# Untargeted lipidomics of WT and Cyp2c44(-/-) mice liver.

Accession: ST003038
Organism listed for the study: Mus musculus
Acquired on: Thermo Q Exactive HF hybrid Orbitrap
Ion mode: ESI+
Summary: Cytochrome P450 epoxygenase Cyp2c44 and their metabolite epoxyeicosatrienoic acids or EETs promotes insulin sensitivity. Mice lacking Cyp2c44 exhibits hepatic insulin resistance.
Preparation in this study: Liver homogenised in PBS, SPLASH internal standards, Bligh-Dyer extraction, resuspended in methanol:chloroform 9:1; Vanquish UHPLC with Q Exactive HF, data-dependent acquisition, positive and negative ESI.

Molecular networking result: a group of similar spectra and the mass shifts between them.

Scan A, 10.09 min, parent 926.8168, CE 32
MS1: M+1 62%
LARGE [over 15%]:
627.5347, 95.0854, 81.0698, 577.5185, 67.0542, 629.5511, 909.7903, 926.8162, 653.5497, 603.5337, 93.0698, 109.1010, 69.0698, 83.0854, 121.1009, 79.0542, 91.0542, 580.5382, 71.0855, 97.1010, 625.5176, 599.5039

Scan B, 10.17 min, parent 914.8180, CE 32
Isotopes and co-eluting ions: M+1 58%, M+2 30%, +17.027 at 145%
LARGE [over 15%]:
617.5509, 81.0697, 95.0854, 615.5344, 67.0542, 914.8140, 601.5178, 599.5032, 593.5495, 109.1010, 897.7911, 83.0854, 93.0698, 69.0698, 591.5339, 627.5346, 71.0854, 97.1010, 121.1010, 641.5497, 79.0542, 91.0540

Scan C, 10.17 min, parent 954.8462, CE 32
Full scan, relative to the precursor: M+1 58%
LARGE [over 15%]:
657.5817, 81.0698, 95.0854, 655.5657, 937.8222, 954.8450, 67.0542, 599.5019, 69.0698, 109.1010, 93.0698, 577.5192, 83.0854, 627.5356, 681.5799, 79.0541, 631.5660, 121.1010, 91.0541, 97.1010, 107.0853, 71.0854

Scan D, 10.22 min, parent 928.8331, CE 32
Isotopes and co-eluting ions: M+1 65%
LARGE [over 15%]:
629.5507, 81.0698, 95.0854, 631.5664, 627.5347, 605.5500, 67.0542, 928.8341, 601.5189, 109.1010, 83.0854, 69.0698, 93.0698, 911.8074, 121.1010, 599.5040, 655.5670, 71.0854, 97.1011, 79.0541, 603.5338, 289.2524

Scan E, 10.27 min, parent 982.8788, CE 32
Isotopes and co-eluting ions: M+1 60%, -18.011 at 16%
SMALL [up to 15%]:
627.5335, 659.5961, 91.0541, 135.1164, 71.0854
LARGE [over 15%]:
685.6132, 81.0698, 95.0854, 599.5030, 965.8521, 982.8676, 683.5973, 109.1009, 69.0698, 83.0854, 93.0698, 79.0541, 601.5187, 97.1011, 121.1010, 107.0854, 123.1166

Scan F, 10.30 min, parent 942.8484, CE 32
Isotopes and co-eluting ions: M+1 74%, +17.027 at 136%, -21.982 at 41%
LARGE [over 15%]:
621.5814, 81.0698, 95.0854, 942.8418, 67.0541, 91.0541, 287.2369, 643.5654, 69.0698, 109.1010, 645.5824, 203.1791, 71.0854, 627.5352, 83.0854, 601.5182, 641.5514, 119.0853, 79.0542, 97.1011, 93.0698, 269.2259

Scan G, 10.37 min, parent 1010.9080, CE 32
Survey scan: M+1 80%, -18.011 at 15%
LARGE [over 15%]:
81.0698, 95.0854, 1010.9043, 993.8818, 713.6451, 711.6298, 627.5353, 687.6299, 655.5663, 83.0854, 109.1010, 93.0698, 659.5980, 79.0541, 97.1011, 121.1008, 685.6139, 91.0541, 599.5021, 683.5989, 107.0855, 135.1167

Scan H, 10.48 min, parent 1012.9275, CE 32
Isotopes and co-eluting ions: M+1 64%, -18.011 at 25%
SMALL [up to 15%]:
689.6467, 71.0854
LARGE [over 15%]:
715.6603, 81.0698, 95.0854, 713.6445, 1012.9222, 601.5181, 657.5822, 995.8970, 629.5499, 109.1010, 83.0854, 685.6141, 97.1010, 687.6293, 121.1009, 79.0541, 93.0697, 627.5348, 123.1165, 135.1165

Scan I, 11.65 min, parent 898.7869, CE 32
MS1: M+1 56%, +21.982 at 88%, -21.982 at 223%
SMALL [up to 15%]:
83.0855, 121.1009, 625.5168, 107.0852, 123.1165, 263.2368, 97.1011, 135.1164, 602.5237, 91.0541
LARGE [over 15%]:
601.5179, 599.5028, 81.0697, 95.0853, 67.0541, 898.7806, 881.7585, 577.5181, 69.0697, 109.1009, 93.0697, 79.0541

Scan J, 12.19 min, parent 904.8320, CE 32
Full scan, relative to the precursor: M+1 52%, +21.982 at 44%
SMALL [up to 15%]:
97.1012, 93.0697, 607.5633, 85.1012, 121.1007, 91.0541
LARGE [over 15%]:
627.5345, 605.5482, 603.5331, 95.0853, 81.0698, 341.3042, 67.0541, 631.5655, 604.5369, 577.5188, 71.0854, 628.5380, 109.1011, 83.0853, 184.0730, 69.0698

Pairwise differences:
A - I: 28.0300 (+C2H4)
C - A: 28.0294 (+C2H4)
C - D: 26.0131 (+C2H2)
C - B: 40.0282 (+C3H4)
E - C: 28.0326 (+C2H4)
G - D: 82.0749 (+C6H10)
D - J: 24.0011 (+C2)
F - B: 28.0304 (+C2H4)
H - E: 30.0487 (+C2H6)

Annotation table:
I: Lipid: TG 54:5 (C57H100O6, [M+NH4]+).
A: Ion formula C59H108NO6+; adduct and structure open. Likely class: Glycerolipids.
C: Lipid: TG 58:5 (C61H108O6, [M+NH4]+).
D: Lipid: TG 56:4 (C59H106O6, [M+NH4]+).
B: [M+NH4]+ of TG 55:4, C58H104O6 (rule-based lipid annotation).
E: Lipid: TG 60:5 (C63H112O6, [M+NH4]+). Only the total of carbons and double bonds is known.
G: [M+NH4]+ of TG 62:5, C65H116O6 (rule-based lipid annotation). Only the total of carbons and double bonds is known.
J: Lipid: TG 54:2 (C57H106O6, [M+NH4]+).
F: Ion formula C60H112NO6+; adduct and structure open. Likely class: Glycerolipids. Confidence 0.97.
H: Level 3: TG 62:4 | C65H118O6 | [M+NH4]+.
